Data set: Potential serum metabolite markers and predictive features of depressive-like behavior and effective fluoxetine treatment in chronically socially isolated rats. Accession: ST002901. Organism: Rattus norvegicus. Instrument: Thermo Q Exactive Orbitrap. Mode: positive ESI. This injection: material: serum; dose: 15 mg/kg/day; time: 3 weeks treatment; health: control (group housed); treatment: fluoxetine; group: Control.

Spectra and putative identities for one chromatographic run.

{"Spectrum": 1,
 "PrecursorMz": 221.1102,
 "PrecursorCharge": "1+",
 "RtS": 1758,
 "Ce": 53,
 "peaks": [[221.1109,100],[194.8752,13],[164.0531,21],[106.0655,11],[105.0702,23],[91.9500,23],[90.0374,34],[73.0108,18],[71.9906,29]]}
[M+H]+ of C12H16N2S: Xylazine, Cc1cccc(C)c1NC1=NCCCS1, or an isomer much like it. Likely class: Benzene and substituted derivatives.
Ranked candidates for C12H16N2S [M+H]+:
- Xylazine, Cc1cccc(C)c1NC1=NCCCS1, p=0.45
- something else, p=0.55

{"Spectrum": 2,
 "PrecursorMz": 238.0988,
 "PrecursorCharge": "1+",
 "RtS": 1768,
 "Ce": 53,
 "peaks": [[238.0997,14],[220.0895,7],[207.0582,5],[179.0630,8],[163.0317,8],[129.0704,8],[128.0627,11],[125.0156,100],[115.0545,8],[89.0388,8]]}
Assigned ions: 163.0317 C10H8Cl+, 129.0704 C10H9+, 125.0156 C7H6Cl+, 89.0388 C7H5+. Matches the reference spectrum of Ketamine. Formula C13H16ClNO, ion [M+H]+, structure CNC1(c2ccccc2Cl)CCCCC1=O.

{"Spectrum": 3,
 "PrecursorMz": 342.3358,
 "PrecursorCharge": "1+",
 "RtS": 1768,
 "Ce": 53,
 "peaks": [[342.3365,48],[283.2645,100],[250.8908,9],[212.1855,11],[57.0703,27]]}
Composition C21H44NO2+; not identified further. Likely class: Organonitrogen compounds.

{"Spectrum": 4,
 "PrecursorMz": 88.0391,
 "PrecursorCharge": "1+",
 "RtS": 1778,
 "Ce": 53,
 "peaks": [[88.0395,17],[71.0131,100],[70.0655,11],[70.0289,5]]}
Composition C3H6NO2+; not identified further.

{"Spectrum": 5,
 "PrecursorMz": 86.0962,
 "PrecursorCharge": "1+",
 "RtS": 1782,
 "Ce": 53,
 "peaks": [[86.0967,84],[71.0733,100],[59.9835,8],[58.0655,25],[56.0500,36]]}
Composition C5H12N+; not identified further. Likely class: Organonitrogen compounds.

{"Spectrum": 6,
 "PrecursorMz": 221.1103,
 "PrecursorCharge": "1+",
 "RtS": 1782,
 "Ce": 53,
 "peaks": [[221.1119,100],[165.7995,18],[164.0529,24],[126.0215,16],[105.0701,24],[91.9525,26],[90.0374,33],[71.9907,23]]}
[M+H]+ of C12H16N2S: Xylazine, Cc1cccc(C)c1NC1=NCCCS1, or an isomer much like it. Likely class: Benzene and substituted derivatives.
Ranked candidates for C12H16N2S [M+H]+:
- Xylazine, Cc1cccc(C)c1NC1=NCCCS1, p=0.44
- something else, p=0.56

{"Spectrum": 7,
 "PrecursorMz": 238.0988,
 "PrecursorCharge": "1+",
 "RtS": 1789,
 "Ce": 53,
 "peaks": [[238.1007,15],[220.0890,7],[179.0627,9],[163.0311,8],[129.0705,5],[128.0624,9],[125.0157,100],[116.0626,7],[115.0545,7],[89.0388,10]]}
Marker ions: 125.0157 chlorobenzyl. Formula C13H16ClNO, ion [M+H]+. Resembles Ketamine (CNC1(c2ccccc2Cl)CCCCC1=O) but not peak for peak; possibly an isomer. Class: Benzenoids > Benzene and substituted derivatives.

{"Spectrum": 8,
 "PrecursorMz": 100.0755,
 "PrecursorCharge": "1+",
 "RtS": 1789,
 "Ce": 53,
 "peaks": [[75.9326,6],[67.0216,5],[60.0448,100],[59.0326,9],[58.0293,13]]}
Composition C5H10NO+; not identified further.

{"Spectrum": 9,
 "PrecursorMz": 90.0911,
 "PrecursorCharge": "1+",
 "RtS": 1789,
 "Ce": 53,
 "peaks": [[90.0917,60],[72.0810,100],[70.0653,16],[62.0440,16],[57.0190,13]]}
C4H12NO+; most likely C4H11NO as [M+H]+. No structure assigned.
Ranked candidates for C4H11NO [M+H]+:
- Dimethylethanolamine, CN(C)CCO, p=0.41
- 2-(ethylamino)ethanol, CCNCCO, p=0.11
- propan-2-yloxymethanamine, CC(C)OCN, p=0.04
- something else, p=0.44

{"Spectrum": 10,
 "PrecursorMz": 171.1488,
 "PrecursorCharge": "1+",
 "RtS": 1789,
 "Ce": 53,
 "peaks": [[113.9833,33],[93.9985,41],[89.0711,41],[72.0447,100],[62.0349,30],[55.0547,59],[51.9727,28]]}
Fragment formulas: 89.0711 C3H9N2O+, 72.0447 C3H6NO+, 55.0547 C4H7+. Composition C9H19N2O+; not identified further. Likely class: Organic carbonic acids and derivatives.
Ranked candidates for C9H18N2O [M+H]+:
- 3-Cyclohexyl-1,1-dimethylurea, CN(C)C(=O)NC1CCCCC1, p=0.23
- something else, p=0.77

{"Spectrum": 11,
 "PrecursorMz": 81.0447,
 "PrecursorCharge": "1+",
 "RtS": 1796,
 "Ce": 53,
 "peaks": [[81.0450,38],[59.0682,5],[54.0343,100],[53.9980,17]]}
Composition C4H5N2+; not identified further.
Ranked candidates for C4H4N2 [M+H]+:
- Pyrimidine, c1cncnc1, p=0.37
- Pyrazine, c1cnccn1, p=0.16
- Pyridazine, c1ccnnc1, p=0.05
- something else, p=0.42

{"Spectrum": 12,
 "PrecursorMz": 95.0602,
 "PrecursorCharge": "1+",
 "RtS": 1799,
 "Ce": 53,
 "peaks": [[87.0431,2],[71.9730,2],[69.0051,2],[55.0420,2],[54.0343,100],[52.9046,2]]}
Composition C5H7N2+; not identified further.

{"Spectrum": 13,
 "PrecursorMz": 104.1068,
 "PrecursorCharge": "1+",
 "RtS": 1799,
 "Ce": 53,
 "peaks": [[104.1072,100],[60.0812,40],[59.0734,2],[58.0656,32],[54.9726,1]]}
Best structure, with high confidence: Choline, C[N+](C)(C)CCO (C5H14NO, [M]+). Likely class: Organonitrogen compounds.
Ranked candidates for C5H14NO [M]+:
- Choline, C[N+](C)(C)CCO, p=0.92
- something else, p=0.08

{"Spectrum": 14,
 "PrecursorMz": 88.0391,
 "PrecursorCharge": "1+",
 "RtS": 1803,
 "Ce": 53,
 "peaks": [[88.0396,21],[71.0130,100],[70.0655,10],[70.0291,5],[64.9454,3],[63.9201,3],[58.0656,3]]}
Assigned ions: 71.0130 C3H3O2+, 70.0291 C3H4NO+. Composition C3H6NO2+; not identified further.

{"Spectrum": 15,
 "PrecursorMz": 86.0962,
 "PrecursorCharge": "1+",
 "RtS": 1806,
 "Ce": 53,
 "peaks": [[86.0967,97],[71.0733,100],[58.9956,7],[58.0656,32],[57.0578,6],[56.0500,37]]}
Assigned ions: 58.0656 C3H8N+, 56.0500 C3H6N+. Composition C5H12N+; not identified further. Likely class: Organonitrogen compounds.

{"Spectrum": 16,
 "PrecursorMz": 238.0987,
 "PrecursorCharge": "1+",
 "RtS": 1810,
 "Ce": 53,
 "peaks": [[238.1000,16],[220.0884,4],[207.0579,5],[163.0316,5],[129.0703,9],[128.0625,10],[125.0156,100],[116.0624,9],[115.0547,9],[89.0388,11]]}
Main product ions: 125.0156 C7H6Cl+, 89.0388 C7H5+. Composition C13H17ClNO+; not identified further. Likely class: Benzene and substituted derivatives.

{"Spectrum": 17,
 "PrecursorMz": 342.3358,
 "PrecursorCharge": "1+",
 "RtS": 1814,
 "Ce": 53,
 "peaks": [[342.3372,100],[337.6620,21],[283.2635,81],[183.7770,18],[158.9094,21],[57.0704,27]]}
Composition C21H44NO2+; not identified further.

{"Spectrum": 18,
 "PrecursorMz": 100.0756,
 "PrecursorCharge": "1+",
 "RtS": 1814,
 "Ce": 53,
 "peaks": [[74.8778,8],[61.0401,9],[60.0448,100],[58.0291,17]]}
Composition C5H10NO+; not identified further.

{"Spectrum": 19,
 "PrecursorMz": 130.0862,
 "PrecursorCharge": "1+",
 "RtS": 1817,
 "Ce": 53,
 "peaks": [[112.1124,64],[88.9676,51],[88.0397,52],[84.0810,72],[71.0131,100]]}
Assigned ions: 84.0810 C5H10N+, 71.0131 C3H3O2+. Composition C6H12NO2+; not identified further.

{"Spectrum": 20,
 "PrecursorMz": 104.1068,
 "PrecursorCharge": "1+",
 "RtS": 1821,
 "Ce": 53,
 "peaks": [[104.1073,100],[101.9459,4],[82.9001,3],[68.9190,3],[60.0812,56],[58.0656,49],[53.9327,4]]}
Main product ions: 60.0812 C3H10N+, 58.0656 C3H8N+. Composition C5H14NO+; not identified further. Likely class: Organonitrogen compounds.

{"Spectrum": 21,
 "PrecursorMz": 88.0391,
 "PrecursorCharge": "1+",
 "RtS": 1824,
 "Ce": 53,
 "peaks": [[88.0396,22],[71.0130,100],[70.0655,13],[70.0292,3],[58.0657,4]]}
Composition C3H6NO2+; not identified further.

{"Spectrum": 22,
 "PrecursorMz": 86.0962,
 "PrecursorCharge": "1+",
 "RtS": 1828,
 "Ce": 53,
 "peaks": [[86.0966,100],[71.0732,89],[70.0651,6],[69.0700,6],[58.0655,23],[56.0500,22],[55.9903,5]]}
Peaks explained: 70.0651 C4H8N+, 69.0700 C5H9+, 58.0655 C3H8N+, 56.0500 C3H6N+. Composition C5H12N+; not identified further.

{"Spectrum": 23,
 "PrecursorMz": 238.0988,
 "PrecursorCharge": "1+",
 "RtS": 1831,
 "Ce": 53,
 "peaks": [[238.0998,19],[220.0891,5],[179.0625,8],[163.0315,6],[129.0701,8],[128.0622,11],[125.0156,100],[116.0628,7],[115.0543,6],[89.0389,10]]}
Marker ions: 125.0156 chlorobenzyl. [M+H]+, C13H16ClNO, CNC1(c2ccccc2Cl)CCCCC1=O, Ketamine [level 2]. Class: Benzenoids / Benzene and substituted derivatives.

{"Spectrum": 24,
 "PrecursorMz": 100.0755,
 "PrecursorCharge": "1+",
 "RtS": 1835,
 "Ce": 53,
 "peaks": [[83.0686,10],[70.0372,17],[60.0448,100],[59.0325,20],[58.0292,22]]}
Fragments: 60.0448 C2H6NO+, 58.0292 C2H4NO+. Composition C5H10NO+; not identified further.

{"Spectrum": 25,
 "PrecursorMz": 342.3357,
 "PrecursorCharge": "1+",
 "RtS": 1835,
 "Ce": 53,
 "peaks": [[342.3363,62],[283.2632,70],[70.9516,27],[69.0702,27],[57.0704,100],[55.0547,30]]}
Composition C21H44NO2+; not identified further.
Ranked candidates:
- hexadecanoylcholine, CCCCCCCCCCCCCCCC(=O)OCC[N+](C)(C)C as [M]+, p=0.24
- [(Z)-octadec-9-enyl] propanoate, CCCCCCCCC=CCCCCCCCCOC(=O)CC as [M+NH4]+, p=0.04
- something else, p=0.72

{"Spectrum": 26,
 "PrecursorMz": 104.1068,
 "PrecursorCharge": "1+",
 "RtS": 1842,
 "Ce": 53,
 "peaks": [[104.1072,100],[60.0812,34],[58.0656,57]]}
Composition C5H14NO+; not identified further.

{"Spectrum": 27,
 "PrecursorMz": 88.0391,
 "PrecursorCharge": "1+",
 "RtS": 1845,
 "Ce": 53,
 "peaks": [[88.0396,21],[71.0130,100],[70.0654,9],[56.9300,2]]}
Composition C3H6NO2+; not identified further.

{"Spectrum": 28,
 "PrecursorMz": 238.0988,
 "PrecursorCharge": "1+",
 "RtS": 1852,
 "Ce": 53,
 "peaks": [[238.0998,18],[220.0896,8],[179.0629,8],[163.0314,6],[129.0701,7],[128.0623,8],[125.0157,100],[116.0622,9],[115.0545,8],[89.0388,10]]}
Level 2: Ketamine | C13H16ClNO | [M+H]+ | CNC1(c2ccccc2Cl)CCCCC1=O

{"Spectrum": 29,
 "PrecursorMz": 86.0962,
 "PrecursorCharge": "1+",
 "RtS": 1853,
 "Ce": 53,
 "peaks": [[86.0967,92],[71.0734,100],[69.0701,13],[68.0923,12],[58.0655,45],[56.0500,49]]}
Composition C5H12N+; not identified further. Likely class: Organonitrogen compounds.

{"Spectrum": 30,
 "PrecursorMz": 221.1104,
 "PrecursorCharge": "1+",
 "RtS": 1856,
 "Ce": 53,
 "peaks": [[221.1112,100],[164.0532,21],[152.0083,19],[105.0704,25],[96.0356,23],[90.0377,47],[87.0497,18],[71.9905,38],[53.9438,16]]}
Peaks explained: 90.0377 C3H8NS+, 71.9905 C2H2NS+. [M+H]+ of C12H16N2S: Xylazine, Cc1cccc(C)c1NC1=NCCCS1, or an isomer much like it. Likely class: Benzene and substituted derivatives.
Ranked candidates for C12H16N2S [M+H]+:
- Xylazine, Cc1cccc(C)c1NC1=NCCCS1, p=0.44
- something else, p=0.56

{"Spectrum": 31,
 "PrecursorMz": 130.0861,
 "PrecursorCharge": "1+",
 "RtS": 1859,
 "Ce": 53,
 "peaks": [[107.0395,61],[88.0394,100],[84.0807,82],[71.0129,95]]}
Composition C6H12NO2+; not identified further. Likely class: Carboxylic acids and derivatives.

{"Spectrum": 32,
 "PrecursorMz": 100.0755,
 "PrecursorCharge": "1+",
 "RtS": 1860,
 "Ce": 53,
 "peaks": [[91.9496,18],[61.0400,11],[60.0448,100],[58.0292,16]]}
Composition C5H10NO+; not identified further.

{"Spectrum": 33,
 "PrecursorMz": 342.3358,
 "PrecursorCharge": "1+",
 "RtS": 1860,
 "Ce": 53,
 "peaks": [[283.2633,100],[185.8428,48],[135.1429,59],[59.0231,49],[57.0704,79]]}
Fragments: 283.2633 C18H35O2+, 57.0704 C4H9+. Composition C21H44NO2+; not identified further.
Ranked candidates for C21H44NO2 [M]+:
- hexadecanoylcholine, CCCCCCCCCCCCCCCC(=O)OCC[N+](C)(C)C, p=0.20
- something else, p=0.80

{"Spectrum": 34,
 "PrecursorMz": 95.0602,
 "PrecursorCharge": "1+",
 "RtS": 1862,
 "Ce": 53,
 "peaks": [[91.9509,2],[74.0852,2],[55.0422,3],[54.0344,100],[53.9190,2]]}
Composition C5H7N2+; not identified further.

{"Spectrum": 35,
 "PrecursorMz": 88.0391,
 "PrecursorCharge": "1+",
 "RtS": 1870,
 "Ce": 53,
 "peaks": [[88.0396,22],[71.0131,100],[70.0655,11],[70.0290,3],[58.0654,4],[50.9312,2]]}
Composition C3H6NO2+; not identified further.

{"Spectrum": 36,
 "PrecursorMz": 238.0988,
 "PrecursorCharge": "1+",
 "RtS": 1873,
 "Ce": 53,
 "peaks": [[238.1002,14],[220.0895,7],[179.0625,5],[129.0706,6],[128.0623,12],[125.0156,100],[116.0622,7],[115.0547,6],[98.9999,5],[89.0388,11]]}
Composition C13H17ClNO+; not identified further. Likely class: Benzene and substituted derivatives.

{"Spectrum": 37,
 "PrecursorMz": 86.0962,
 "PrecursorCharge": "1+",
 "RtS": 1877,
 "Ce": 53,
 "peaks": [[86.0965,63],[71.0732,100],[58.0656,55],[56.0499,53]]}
Peaks explained: 58.0656 C3H8N+, 56.0499 C3H6N+. Composition C5H12N+; not identified further. Likely class: Organonitrogen compounds.

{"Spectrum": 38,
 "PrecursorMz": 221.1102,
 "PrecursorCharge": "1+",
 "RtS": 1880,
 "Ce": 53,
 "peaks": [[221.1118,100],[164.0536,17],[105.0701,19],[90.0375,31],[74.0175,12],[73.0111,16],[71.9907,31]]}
[M+H]+ of C12H16N2S: Xylazine, Cc1cccc(C)c1NC1=NCCCS1, or an isomer much like it.
Ranked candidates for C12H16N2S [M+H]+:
- Xylazine, Cc1cccc(C)c1NC1=NCCCS1, p=0.46
- something else, p=0.54
